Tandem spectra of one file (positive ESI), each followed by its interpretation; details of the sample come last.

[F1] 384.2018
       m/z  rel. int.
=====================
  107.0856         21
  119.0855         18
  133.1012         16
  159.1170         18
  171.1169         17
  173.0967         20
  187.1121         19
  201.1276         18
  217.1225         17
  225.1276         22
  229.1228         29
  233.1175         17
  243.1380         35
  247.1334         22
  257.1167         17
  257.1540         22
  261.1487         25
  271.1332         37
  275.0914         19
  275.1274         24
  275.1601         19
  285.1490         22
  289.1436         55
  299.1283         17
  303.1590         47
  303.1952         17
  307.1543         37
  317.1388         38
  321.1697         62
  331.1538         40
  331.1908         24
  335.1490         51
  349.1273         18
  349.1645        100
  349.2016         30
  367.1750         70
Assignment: Ion C19H30NO7+, likely [M+NH4]+ of C19H26O7; structure open. Estimated probability 0.98. Elutes at 7.1 min.
Assigned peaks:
367.1750 C19H27O7+ (NH3 lost)
349.1645 C19H25O6+ (H2O + NH3 lost)
335.1490 C18H23O6+ (CH7NO lost)
331.1538 C19H23O5+ (2 H2O + NH3 lost)
321.1697 C18H25O5+ (CH5NO2 lost)
317.1388 C18H21O5+ (CH9NO2 lost)
307.1543 C17H23O5+ (C2H7NO2 lost)
303.1590 C18H23O4+ (CH7NO3 lost)
299.1283 C18H19O4+ (CH11NO3 lost)
289.1436 C17H21O4+ (C2H9NO3 lost)
285.1490 C18H21O3+ (CH9NO4 lost)
275.1274 C16H19O4+
271.1332 C17H19O3+
261.1487 C16H21O3+
257.1540 C17H21O2+
257.1167 C16H17O3+
247.1334 C15H19O3+
243.1380 C16H19O2+
233.1175 C14H17O3+
225.1276 C16H17O+
217.1225 C14H17O2+
201.1276 C14H17O+
187.1121 C13H15O+
173.0967 C12H13O+
171.1169 C13H15+
159.1170 C12H15+
133.1012 C10H13+
119.0855 C9H11+
107.0856 C8H11+

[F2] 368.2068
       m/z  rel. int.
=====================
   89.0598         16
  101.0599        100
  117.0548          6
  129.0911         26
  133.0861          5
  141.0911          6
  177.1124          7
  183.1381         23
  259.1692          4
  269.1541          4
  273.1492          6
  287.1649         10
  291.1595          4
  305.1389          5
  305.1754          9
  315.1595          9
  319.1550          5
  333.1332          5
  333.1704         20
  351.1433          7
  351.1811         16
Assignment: Ion C19H30NO6+, likely [M+NH4]+ of C19H26O6; structure open. Estimated probability 0.89. Elutes at 7.1 min.
Assigned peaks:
351.1811 C19H27O6+ (NH3 lost)
333.1704 C19H25O5+ (H2O + NH3 lost)
319.1550 C18H23O5+ (CH7NO lost)
315.1595 C19H23O4+ (2 H2O + NH3 lost)
305.1754 C18H25O4+ (CH5NO2 lost)
305.1389 C17H21O5+ (C2H9NO lost)
291.1595 C17H23O4+ (C2H7NO2 lost)
287.1649 C18H23O3+ (CH7NO3 lost)
273.1492 C17H21O3+ (C2H9NO3 lost)
269.1541 C18H21O2+ (CH9NO4 lost)
259.1692 C17H23O2+
183.1381 C11H19O2+
177.1124 C8H17O4+
141.0911 C8H13O2+
133.0861 C6H13O3+
129.0911 C7H13O2+
117.0548 C5H9O3+
101.0599 C5H9O2+
89.0598 C4H9O2+

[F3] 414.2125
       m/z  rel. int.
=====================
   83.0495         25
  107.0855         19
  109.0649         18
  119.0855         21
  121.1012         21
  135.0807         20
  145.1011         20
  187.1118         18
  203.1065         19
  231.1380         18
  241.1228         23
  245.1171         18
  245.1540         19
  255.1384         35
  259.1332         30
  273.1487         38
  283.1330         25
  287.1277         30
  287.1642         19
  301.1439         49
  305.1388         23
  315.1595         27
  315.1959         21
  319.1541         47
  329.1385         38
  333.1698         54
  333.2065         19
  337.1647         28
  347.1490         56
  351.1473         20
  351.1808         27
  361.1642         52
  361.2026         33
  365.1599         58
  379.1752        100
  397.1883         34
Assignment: Ion C20H32NO8+, likely [M+NH4]+ of C20H28O8; structure open. Estimated probability 0.98. Elutes at 7.1 min.
Assigned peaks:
379.1752 C20H27O7+ (H2O + NH3 lost)
365.1599 C19H25O7+ (CH7NO lost)
361.1642 C20H25O6+ (2 H2O + NH3 lost)
351.1808 C19H27O6+ (CH5NO2 lost)
347.1490 C19H23O6+ (CH9NO2 lost)
337.1647 C18H25O6+ (C2H7NO2 lost)
333.1698 C19H25O5+ (CH7NO3 lost)
329.1385 C19H21O5+ (CH11NO3 lost)
319.1541 C18H23O5+ (C2H9NO3 lost)
315.1595 C19H23O4+ (CH9NO4 lost)
305.1388 C17H21O5+
301.1439 C18H21O4+
287.1642 C18H23O3+
287.1277 C17H19O4+
283.1330 C18H19O3+
273.1487 C17H21O3+
255.1384 C17H19O2+
245.1540 C16H21O2+
231.1380 C15H19O2+
203.1065 C13H15O2+
187.1118 C13H15O+
145.1011 C11H13+
135.0807 C9H11O+
121.1012 C9H13+
119.0855 C9H11+
109.0649 C7H9O+
107.0855 C8H11+
83.0495 C5H7O+

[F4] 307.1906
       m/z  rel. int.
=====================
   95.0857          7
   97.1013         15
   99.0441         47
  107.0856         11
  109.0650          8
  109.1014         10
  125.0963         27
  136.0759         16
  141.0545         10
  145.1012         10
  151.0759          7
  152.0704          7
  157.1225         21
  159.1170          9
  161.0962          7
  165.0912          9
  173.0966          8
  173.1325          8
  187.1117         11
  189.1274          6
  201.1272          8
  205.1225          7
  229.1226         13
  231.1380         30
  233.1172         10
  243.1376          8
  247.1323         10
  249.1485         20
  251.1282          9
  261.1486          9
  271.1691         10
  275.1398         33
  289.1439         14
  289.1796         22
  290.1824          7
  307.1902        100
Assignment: Composition C18H27O4+; not identified further. Estimated probability 1.00. Elutes at 7.1 min.
Assigned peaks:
307.1902 C18H27O4+ (precursor)
289.1796 C18H25O3+ (H2O lost)
271.1691 C18H23O2+ (2 H2O lost)
261.1486 C16H21O3+ (C2H6O lost)
251.1282 C14H19O4+ (C4H8 lost)
249.1485 C15H21O3+ (C3H6O lost)
247.1323 C15H19O3+ (C3H8O lost)
243.1376 C16H19O2+ (C2H8O2 lost)
233.1172 C14H17O3+ (C4H10O lost)
231.1380 C15H19O2+ (C3H8O2 lost)
229.1226 C15H17O2+ (C3H10O2 lost)
205.1225 C13H17O2+
201.1272 C14H17O+
189.1274 C13H17O+
187.1117 C13H15O+
173.1325 C13H17+
173.0966 C12H13O+
165.0912 C10H13O2+
161.0962 C11H13O+
159.1170 C12H15+
157.1225 C9H17O2+
151.0759 C9H11O2+
145.1012 C11H13+
141.0545 C7H9O3+
125.0963 C8H13O+
109.1014 C8H13+
109.0650 C7H9O+
107.0856 C8H11+
99.0441 C5H7O2+
97.1013 C7H13+
95.0857 C7H11+

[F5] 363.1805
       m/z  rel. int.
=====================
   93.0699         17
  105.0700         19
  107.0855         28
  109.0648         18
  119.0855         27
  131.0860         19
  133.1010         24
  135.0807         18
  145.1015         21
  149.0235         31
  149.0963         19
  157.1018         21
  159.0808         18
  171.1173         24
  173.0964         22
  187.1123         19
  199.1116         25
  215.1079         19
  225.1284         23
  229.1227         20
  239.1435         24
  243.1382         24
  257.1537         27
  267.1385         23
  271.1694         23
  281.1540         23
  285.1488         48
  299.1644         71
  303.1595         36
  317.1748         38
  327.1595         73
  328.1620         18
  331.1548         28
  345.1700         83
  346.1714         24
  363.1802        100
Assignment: Composition C20H27O6+; not identified further. Estimated probability 1.00. Elutes at 7.1 min.
Assigned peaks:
363.1802 C20H27O6+ (precursor)
345.1700 C20H25O5+ (H2O lost)
331.1548 C19H23O5+ (CH4O lost)
327.1595 C20H23O4+ (2 H2O lost)
317.1748 C19H25O4+ (CH2O2 lost)
303.1595 C18H23O4+ (C2H4O2 lost)
299.1644 C19H23O3+ (CH2O2 + H2O lost)
285.1488 C18H21O3+ (C2H6O3 lost)
281.1540 C19H21O2+ (CH6O4 lost)
271.1694 C18H23O2+ (C2H4O4 lost)
267.1385 C18H19O2+ (C2H8O4 lost)
257.1537 C17H21O2+
243.1382 C16H19O2+
239.1435 C17H19O+
229.1227 C15H17O2+
225.1284 C16H17O+
215.1079 C14H15O2+
199.1116 C14H15O+
187.1123 C13H15O+
173.0964 C12H13O+
171.1173 C13H15+
159.0808 C11H11O+
157.1018 C12H13+
149.0963 C10H13O+
149.0235 C8H5O3+
145.1015 C11H13+
135.0807 C9H11O+
133.1010 C10H13+
131.0860 C10H11+
119.0855 C9H11+
109.0648 C7H9O+
107.0855 C8H11+
105.0700 C8H9+
93.0699 C7H9+

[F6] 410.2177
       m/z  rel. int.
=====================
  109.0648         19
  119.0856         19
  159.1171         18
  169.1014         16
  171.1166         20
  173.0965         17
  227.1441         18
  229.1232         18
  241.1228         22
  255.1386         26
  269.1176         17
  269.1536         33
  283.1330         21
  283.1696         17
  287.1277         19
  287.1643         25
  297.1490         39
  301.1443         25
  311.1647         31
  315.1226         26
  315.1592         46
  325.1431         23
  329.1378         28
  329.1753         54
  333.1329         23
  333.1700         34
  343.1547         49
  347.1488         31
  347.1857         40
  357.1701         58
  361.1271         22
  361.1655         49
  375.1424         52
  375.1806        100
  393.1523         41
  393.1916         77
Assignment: Ion C21H32NO7+, likely [M+NH4]+ of C21H28O7; structure open. Estimated probability 0.97. Elutes at 7.1 min.
Assigned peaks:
393.1916 C21H29O7+ (NH3 lost)
375.1806 C21H27O6+ (H2O + NH3 lost)
361.1655 C20H25O6+ (CH7NO lost)
357.1701 C21H25O5+ (2 H2O + NH3 lost)
347.1857 C20H27O5+ (CH5NO2 lost)
347.1488 C19H23O6+ (C2H9NO lost)
343.1547 C20H23O5+ (CH9NO2 lost)
333.1700 C19H25O5+ (C2H7NO2 lost)
333.1329 C18H21O6+ (C3H11NO lost)
329.1753 C20H25O4+ (CH7NO3 lost)
329.1378 C19H21O5+ (C2H11NO2 lost)
325.1431 C20H21O4+ (CH11NO3 lost)
315.1592 C19H23O4+ (C2H9NO3 lost)
315.1226 C18H19O5+ (C3H13NO2 lost)
311.1647 C20H23O3+ (CH9NO4 lost)
301.1443 C18H21O4+
297.1490 C19H21O3+
287.1643 C18H23O3+
283.1696 C19H23O2+
283.1330 C18H19O3+
269.1536 C18H21O2+
229.1232 C15H17O2+
227.1441 C16H19O+
173.0965 C12H13O+
171.1166 C13H15+
169.1014 C13H13+
159.1171 C12H15+
119.0856 C9H11+
109.0648 C7H9O+

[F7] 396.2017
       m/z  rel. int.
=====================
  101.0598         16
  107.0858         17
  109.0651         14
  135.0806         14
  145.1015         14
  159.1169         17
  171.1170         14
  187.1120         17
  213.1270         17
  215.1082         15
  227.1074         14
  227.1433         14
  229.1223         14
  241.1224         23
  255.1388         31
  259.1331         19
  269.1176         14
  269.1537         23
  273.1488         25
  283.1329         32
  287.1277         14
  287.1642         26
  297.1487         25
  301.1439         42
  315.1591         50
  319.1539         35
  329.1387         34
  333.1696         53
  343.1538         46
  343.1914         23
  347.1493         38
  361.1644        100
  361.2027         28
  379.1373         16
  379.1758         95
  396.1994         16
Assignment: Ion C20H30NO7+, likely [M+NH4]+ of C20H26O7; structure open. Estimated probability 0.98. Elutes at 7.0 min.
Assigned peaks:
396.1994 C20H30NO7+ (precursor)
379.1758 C20H27O7+ (NH3 lost)
361.1644 C20H25O6+ (H2O + NH3 lost)
347.1493 C19H23O6+ (CH7NO lost)
343.1538 C20H23O5+ (2 H2O + NH3 lost)
333.1696 C19H25O5+ (CH5NO2 lost)
329.1387 C19H21O5+ (CH9NO2 lost)
319.1539 C18H23O5+ (C2H7NO2 lost)
315.1591 C19H23O4+ (CH7NO3 lost)
301.1439 C18H21O4+ (C2H9NO3 lost)
297.1487 C19H21O3+ (CH9NO4 lost)
287.1642 C18H23O3+
287.1277 C17H19O4+
283.1329 C18H19O3+
273.1488 C17H21O3+
269.1537 C18H21O2+
269.1176 C17H17O3+
259.1331 C16H19O3+
255.1388 C17H19O2+
229.1223 C15H17O2+
227.1433 C16H19O+
213.1270 C15H17O+
187.1120 C13H15O+
171.1170 C13H15+
159.1169 C12H15+
145.1015 C11H13+
135.0806 C9H11O+
109.0651 C7H9O+
107.0858 C8H11+
101.0598 C5H9O2+

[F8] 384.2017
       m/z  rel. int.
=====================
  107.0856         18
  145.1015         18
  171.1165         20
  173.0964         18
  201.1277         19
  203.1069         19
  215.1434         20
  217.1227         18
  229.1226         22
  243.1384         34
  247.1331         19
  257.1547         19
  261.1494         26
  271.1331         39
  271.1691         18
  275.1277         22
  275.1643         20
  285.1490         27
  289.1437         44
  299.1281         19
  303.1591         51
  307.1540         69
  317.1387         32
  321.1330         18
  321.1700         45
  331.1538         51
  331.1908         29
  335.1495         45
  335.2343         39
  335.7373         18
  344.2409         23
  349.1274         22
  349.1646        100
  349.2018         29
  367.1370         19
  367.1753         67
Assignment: Ion C19H30NO7+, likely [M+NH4]+ of C19H26O7; structure open. Estimated probability 0.96. Elutes at 6.9 min.
Assigned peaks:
367.1753 C19H27O7+ (NH3 lost)
349.1646 C19H25O6+ (H2O + NH3 lost)
335.1495 C18H23O6+ (CH7NO lost)
331.1538 C19H23O5+ (2 H2O + NH3 lost)
321.1700 C18H25O5+ (CH5NO2 lost)
321.1330 C17H21O6+ (C2H9NO lost)
317.1387 C18H21O5+ (CH9NO2 lost)
307.1540 C17H23O5+ (C2H7NO2 lost)
303.1591 C18H23O4+ (CH7NO3 lost)
299.1281 C18H19O4+ (CH11NO3 lost)
289.1437 C17H21O4+ (C2H9NO3 lost)
285.1490 C18H21O3+ (CH9NO4 lost)
275.1643 C17H23O3+
275.1277 C16H19O4+
271.1691 C18H23O2+
271.1331 C17H19O3+
261.1494 C16H21O3+
257.1547 C17H21O2+
247.1331 C15H19O3+
243.1384 C16H19O2+
217.1227 C14H17O2+
215.1434 C15H19O+
203.1069 C13H15O2+
201.1277 C14H17O+
173.0964 C12H13O+
171.1165 C13H15+
145.1015 C11H13+
107.0856 C8H11+

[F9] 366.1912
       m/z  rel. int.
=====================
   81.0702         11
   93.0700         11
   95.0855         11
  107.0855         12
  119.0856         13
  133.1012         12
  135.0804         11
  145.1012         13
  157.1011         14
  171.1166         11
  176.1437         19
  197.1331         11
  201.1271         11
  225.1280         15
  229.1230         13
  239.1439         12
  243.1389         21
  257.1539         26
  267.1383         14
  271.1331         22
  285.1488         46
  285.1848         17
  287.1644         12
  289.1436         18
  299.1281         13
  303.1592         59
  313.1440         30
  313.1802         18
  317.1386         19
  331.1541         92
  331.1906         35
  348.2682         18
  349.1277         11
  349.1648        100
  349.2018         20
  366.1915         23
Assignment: Ion C19H28NO6+, likely [M+NH4]+ of C19H24O6; structure open. Estimated probability 0.96. Elutes at 7.1 min.
Assigned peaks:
366.1915 C19H28NO6+ (precursor)
349.1648 C19H25O6+ (NH3 lost)
331.1541 C19H23O5+ (H2O + NH3 lost)
317.1386 C18H21O5+ (CH7NO lost)
313.1440 C19H21O4+ (2 H2O + NH3 lost)
303.1592 C18H23O4+ (CH5NO2 lost)
299.1281 C18H19O4+ (CH9NO2 lost)
289.1436 C17H21O4+ (C2H7NO2 lost)
287.1644 C18H23O3+ (CH5NO3 lost)
285.1488 C18H21O3+ (CH7NO3 lost)
271.1331 C17H19O3+ (C2H9NO3 lost)
267.1383 C18H19O2+ (CH9NO4 lost)
257.1539 C17H21O2+
243.1389 C16H19O2+
239.1439 C17H19O+
229.1230 C15H17O2+
225.1280 C16H17O+
201.1271 C14H17O+
197.1331 C15H17+
176.1437 C12H18N+
171.1166 C13H15+
157.1011 C12H13+
145.1012 C11H13+
135.0804 C9H11O+
133.1012 C10H13+
119.0856 C9H11+
107.0855 C8H11+
95.0855 C7H11+
93.0700 C7H9+
81.0702 C6H9+

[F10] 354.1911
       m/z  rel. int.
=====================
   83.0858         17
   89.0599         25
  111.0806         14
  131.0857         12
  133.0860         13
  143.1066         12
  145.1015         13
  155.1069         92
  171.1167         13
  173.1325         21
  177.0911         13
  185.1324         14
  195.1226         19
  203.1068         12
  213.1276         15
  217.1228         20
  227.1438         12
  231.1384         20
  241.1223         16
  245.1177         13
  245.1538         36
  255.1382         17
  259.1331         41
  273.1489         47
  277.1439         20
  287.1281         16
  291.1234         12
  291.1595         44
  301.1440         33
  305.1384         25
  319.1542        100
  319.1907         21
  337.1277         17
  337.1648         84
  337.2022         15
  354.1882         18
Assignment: Ion C18H28NO6+, likely [M+NH4]+ of C18H24O6; structure open. Estimated probability 0.99. Elutes at 7.1 min.
Assigned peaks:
354.1882 C18H28NO6+ (precursor)
337.1648 C18H25O6+ (NH3 lost)
319.1542 C18H23O5+ (H2O + NH3 lost)
305.1384 C17H21O5+ (CH7NO lost)
301.1440 C18H21O4+ (2 H2O + NH3 lost)
291.1595 C17H23O4+ (CH5NO2 lost)
291.1234 C16H19O5+ (C2H9NO lost)
287.1281 C17H19O4+ (CH9NO2 lost)
277.1439 C16H21O4+ (C2H7NO2 lost)
273.1489 C17H21O3+ (CH7NO3 lost)
259.1331 C16H19O3+ (C2H9NO3 lost)
255.1382 C17H19O2+ (CH9NO4 lost)
245.1538 C16H21O2+
245.1177 C15H17O3+
241.1223 C16H17O2+
231.1384 C15H19O2+
227.1438 C16H19O+
217.1228 C14H17O2+
213.1276 C15H17O+
203.1068 C13H15O2+
195.1226 C8H19O5+
185.1324 C14H17+
177.0911 C11H13O2+
173.1325 C13H17+
171.1167 C13H15+
155.1069 C9H15O2+
145.1015 C11H13+
143.1066 C8H15O2+
133.0860 C6H13O3+
131.0857 C10H11+
111.0806 C7H11O+
89.0599 C4H9O2+
83.0858 C6H11+

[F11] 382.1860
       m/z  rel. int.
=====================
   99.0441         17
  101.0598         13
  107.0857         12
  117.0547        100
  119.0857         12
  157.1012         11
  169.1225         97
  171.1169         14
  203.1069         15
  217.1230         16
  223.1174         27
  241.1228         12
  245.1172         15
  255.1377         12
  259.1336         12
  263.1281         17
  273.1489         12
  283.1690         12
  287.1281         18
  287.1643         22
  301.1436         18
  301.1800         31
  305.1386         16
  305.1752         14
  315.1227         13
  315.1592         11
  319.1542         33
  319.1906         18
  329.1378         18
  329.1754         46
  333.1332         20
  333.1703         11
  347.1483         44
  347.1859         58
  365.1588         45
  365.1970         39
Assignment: Ion C19H28NO7+, likely [M+NH4]+ of C19H24O7; structure open. Estimated probability 0.97. Elutes at 7.0 min.
Assigned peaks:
365.1588 C19H25O7+ (NH3 lost)
347.1483 C19H23O6+ (H2O + NH3 lost)
333.1332 C18H21O6+ (CH7NO lost)
329.1378 C19H21O5+ (2 H2O + NH3 lost)
319.1542 C18H23O5+ (CH5NO2 lost)
315.1227 C18H19O5+ (CH9NO2 lost)
305.1752 C18H25O4+ (CH3NO3 lost)
305.1386 C17H21O5+ (C2H7NO2 lost)
301.1436 C18H21O4+ (CH7NO3 lost)
287.1643 C18H23O3+ (CH5NO4 lost)
287.1281 C17H19O4+ (C2H9NO3 lost)
273.1489 C17H21O3+
263.1281 C15H19O4+
259.1336 C16H19O3+
255.1377 C17H19O2+
245.1172 C15H17O3+
241.1228 C16H17O2+
223.1174 C9H19O6+
217.1230 C14H17O2+
203.1069 C13H15O2+
171.1169 C13H15+
169.1225 C10H17O2+
157.1012 C12H13+
119.0857 C9H11+
117.0547 C5H9O3+
107.0857 C8H11+
101.0598 C5H9O2+
99.0441 C5H7O2+

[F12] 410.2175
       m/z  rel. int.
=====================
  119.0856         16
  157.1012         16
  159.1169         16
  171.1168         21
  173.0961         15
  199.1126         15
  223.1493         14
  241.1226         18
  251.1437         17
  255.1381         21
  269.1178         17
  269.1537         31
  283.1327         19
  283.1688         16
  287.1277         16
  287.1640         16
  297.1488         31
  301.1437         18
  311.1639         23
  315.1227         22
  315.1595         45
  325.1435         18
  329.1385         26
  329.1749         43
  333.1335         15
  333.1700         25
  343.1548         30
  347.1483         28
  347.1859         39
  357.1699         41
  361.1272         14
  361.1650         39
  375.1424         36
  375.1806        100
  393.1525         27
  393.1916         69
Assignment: Ion C21H32NO7+, likely [M+NH4]+ of C21H28O7; structure open. Estimated probability 0.97. Elutes at 7.0 min.
Assigned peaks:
393.1916 C21H29O7+ (NH3 lost)
375.1806 C21H27O6+ (H2O + NH3 lost)
361.1650 C20H25O6+ (CH7NO lost)
357.1699 C21H25O5+ (2 H2O + NH3 lost)
347.1859 C20H27O5+ (CH5NO2 lost)
347.1483 C19H23O6+ (C2H9NO lost)
343.1548 C20H23O5+ (CH9NO2 lost)
333.1700 C19H25O5+ (C2H7NO2 lost)
333.1335 C18H21O6+ (C3H11NO lost)
329.1749 C20H25O4+ (CH7NO3 lost)
329.1385 C19H21O5+ (C2H11NO2 lost)
325.1435 C20H21O4+ (CH11NO3 lost)
315.1595 C19H23O4+ (C2H9NO3 lost)
315.1227 C18H19O5+ (C3H13NO2 lost)
311.1639 C20H23O3+ (CH9NO4 lost)
301.1437 C18H21O4+
297.1488 C19H21O3+
287.1640 C18H23O3+
283.1688 C19H23O2+
283.1327 C18H19O3+
269.1537 C18H21O2+
251.1437 C18H19O+
223.1493 C17H19+
199.1126 C14H15O+
173.0961 C12H13O+
171.1168 C13H15+
159.1169 C12H15+
157.1012 C12H13+
119.0856 C9H11+

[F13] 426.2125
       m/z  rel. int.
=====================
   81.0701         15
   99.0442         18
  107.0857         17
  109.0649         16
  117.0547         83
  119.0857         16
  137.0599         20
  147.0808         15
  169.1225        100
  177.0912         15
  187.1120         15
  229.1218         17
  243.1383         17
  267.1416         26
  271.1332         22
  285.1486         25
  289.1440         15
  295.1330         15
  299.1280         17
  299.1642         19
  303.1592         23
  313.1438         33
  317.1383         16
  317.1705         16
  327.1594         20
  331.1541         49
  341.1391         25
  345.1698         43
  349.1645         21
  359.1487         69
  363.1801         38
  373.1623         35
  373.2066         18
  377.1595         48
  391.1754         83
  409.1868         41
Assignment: Ion C21H32NO8+, likely [M+NH4]+ of C21H28O8; structure open. Estimated probability 0.98. Elutes at 7.1 min.
Assigned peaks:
409.1868 C21H29O8+ (NH3 lost)
391.1754 C21H27O7+ (H2O + NH3 lost)
377.1595 C20H25O7+ (CH7NO lost)
363.1801 C20H27O6+ (CH5NO2 lost)
359.1487 C20H23O6+ (CH9NO2 lost)
349.1645 C19H25O6+ (C2H7NO2 lost)
345.1698 C20H25O5+ (CH7NO3 lost)
341.1391 C20H21O5+ (CH11NO3 lost)
331.1541 C19H23O5+ (C2H9NO3 lost)
327.1594 C20H23O4+ (CH9NO4 lost)
317.1383 C18H21O5+
313.1438 C19H21O4+
303.1592 C18H23O4+
299.1642 C19H23O3+
299.1280 C18H19O4+
295.1330 C19H19O3+
289.1440 C17H21O4+
285.1486 C18H21O3+
243.1383 C16H19O2+
229.1218 C15H17O2+
187.1120 C13H15O+
177.0912 C11H13O2+
169.1225 C10H17O2+
147.0808 C10H11O+
137.0599 C8H9O2+
119.0857 C9H11+
117.0547 C5H9O3+
109.0649 C7H9O+
107.0857 C8H11+
99.0442 C5H7O2+
81.0701 C6H9+

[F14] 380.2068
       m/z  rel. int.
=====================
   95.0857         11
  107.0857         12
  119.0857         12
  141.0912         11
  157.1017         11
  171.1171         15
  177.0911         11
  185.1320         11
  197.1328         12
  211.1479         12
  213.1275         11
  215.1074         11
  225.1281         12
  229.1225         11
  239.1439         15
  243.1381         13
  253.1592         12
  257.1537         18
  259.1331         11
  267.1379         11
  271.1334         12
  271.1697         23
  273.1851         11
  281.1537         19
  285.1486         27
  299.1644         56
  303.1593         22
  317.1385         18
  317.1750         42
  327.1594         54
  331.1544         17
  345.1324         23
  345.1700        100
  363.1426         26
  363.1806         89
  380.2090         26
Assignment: Ion C20H30NO6+, likely [M+NH4]+ of C20H26O6; structure open. Estimated probability 0.98. Elutes at 7.1 min.
Assigned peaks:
380.2090 C20H30NO6+ (precursor)
363.1806 C20H27O6+ (NH3 lost)
345.1700 C20H25O5+ (H2O + NH3 lost)
331.1544 C19H23O5+ (CH7NO lost)
327.1594 C20H23O4+ (2 H2O + NH3 lost)
317.1750 C19H25O4+ (CH5NO2 lost)
317.1385 C18H21O5+ (C2H9NO lost)
303.1593 C18H23O4+ (C2H7NO2 lost)
299.1644 C19H23O3+ (CH7NO3 lost)
285.1486 C18H21O3+ (C2H9NO3 lost)
281.1537 C19H21O2+ (CH9NO4 lost)
273.1851 C18H25O2+
271.1697 C18H23O2+
271.1334 C17H19O3+
267.1379 C18H19O2+
259.1331 C16H19O3+
257.1537 C17H21O2+
253.1592 C18H21O+
243.1381 C16H19O2+
239.1439 C17H19O+
229.1225 C15H17O2+
215.1074 C14H15O2+
213.1275 C15H17O+
211.1479 C16H19+
197.1328 C15H17+
185.1320 C14H17+
177.0911 C11H13O2+
171.1171 C13H15+
157.1017 C12H13+
141.0912 C8H13O2+
119.0857 C9H11+
107.0857 C8H11+
95.0857 C7H11+

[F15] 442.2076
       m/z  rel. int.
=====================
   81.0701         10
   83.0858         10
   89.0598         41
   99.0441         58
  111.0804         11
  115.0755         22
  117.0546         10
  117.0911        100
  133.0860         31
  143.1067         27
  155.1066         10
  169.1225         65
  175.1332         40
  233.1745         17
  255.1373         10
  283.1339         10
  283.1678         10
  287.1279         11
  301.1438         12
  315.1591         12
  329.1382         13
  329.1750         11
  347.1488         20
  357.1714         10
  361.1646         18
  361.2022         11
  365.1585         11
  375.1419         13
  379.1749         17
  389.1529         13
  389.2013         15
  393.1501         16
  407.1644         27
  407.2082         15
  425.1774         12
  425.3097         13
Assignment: Ion C21H32NO9+, likely [M+NH4]+ of C21H28O9; structure open. Estimated probability 0.92. Elutes at 6.9 min.
Assigned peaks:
379.1749 C20H27O7+ (CH5NO2 lost)
361.1646 C20H25O6+ (CH7NO3 lost)
347.1488 C19H23O6+ (C2H9NO3 lost)
329.1750 C20H25O4+
329.1382 C19H21O5+
315.1591 C19H23O4+
301.1438 C18H21O4+
283.1339 C18H19O3+
233.1745 C12H25O4+
175.1332 C9H19O3+
169.1225 C10H17O2+
155.1066 C9H15O2+
143.1067 C8H15O2+
133.0860 C6H13O3+
117.0911 C6H13O2+
117.0546 C5H9O3+
115.0755 C6H11O2+
111.0804 C7H11O+
99.0441 C5H7O2+
89.0598 C4H9O2+
83.0858 C6H11+
81.0701 C6H9+

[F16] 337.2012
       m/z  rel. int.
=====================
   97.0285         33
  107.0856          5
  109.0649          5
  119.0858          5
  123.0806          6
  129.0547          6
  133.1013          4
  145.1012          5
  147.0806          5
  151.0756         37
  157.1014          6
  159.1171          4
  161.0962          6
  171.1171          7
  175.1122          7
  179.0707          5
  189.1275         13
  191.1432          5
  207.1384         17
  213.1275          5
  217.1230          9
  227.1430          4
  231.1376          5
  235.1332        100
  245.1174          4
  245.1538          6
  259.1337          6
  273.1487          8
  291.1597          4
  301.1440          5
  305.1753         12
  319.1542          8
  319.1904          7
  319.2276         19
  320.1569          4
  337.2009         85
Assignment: Composition C19H29O5+; not identified further. Estimated probability 1.00. Elutes at 7.0 min.
Assigned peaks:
337.2009 C19H29O5+ (precursor)
319.1904 C19H27O4+ (H2O lost)
305.1753 C18H25O4+ (CH4O lost)
291.1597 C17H23O4+ (C2H6O lost)
273.1487 C17H21O3+ (C2H8O2 lost)
259.1337 C16H19O3+ (C3H10O2 lost)
245.1538 C16H21O2+ (C3H8O3 lost)
235.1332 C14H19O3+
231.1376 C15H19O2+
227.1430 C16H19O+
217.1230 C14H17O2+
207.1384 C13H19O2+
191.1432 C13H19O+
189.1275 C13H17O+
179.0707 C10H11O3+
175.1122 C12H15O+
171.1171 C13H15+
161.0962 C11H13O+
159.1171 C12H15+
157.1014 C12H13+
151.0756 C9H11O2+
147.0806 C10H11O+
145.1012 C11H13+
133.1013 C10H13+
129.0547 C6H9O3+
123.0806 C8H11O+
119.0858 C9H11+
109.0649 C7H9O+
107.0856 C8H11+
97.0285 C5H5O2+

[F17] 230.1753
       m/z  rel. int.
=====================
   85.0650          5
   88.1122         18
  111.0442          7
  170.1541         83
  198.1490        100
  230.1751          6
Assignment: Ion C12H24NO3+, likely [M+H]+ of C12H23NO3; structure open. Likely class: Fatty Acyls. Estimated probability 1.00. Elutes at 7.0 min.
Assigned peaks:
230.1751 C12H24NO3+ (precursor)
198.1490 C11H20NO2+ (CH4O lost)
170.1541 C10H20NO+ (C2H4O2 lost)
111.0442 C6H7O2+
88.1122 C5H14N+
85.0650 C5H9O+

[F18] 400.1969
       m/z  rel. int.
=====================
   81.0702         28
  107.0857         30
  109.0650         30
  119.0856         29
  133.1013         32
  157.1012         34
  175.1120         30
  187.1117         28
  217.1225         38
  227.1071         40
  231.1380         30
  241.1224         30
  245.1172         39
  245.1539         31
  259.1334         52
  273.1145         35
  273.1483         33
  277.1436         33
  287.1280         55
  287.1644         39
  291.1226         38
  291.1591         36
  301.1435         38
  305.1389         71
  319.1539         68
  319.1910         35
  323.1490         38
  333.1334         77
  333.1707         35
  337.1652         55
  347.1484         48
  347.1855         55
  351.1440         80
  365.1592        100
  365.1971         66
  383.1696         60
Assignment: Ion C19H30NO8+, likely [M+NH4]+ of C19H26O8; structure open. Estimated probability 0.96. Elutes at 7.0 min.
Assigned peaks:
383.1696 C19H27O8+ (NH3 lost)
365.1592 C19H25O7+ (H2O + NH3 lost)
351.1440 C18H23O7+ (CH7NO lost)
347.1484 C19H23O6+ (2 H2O + NH3 lost)
337.1652 C18H25O6+ (CH5NO2 lost)
333.1334 C18H21O6+ (CH9NO2 lost)
323.1490 C17H23O6+ (C2H7NO2 lost)
319.1539 C18H23O5+ (CH7NO3 lost)
305.1389 C17H21O5+ (C2H9NO3 lost)
301.1435 C18H21O4+ (CH9NO4 lost)
291.1591 C17H23O4+
291.1226 C16H19O5+
287.1644 C18H23O3+
287.1280 C17H19O4+
277.1436 C16H21O4+
273.1483 C17H21O3+
259.1334 C16H19O3+
245.1539 C16H21O2+
241.1224 C16H17O2+
231.1380 C15H19O2+
217.1225 C14H17O2+
187.1117 C13H15O+
175.1120 C12H15O+
157.1012 C12H13+
133.1013 C10H13+
119.0856 C9H11+
109.0650 C7H9O+
107.0857 C8H11+
81.0702 C6H9+

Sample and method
Source given for the study: Ocean Environmental Samples
Instrument: Q Exactive
Method: Q Exactive
Dataset: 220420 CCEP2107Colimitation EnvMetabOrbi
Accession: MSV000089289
